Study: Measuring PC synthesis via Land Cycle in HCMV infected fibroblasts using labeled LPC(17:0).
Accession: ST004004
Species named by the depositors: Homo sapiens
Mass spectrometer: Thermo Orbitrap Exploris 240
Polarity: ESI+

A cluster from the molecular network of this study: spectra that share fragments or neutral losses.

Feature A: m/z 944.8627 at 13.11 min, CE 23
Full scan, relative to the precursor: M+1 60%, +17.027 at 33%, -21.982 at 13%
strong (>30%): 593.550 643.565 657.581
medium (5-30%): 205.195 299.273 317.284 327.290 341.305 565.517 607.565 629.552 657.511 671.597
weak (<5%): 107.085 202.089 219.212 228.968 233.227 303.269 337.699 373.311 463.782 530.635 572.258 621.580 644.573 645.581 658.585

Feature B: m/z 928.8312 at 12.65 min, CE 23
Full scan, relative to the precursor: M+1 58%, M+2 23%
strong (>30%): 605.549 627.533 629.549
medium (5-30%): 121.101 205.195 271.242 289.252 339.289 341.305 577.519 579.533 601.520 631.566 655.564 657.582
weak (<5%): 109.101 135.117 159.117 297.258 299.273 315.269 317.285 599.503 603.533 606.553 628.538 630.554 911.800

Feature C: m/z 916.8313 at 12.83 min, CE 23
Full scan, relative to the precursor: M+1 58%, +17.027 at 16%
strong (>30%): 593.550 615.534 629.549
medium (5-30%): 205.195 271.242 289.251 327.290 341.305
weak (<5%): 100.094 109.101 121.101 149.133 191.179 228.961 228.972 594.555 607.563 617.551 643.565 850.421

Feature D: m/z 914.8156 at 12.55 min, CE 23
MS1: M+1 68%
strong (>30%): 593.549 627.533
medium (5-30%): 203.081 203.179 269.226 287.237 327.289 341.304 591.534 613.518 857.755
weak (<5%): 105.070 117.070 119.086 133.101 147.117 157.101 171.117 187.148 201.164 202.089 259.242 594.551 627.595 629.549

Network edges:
C = D +H2 (2.016)
A = C +C2H4 (28.031)
B = C +C (12.000)

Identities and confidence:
C: Lipid: TG 55:3 (C58H106O6, [M+NH4]+).
D: Lipid: TG 55:4 (C58H104O6, [M+NH4]+).
A: Level 3: TG 57:3 | C60H110O6 | [M+NH4]+.
B: Level 3: TG 56:4 | C59H106O6 | [M+NH4]+. Only the total of carbons and double bonds is known.
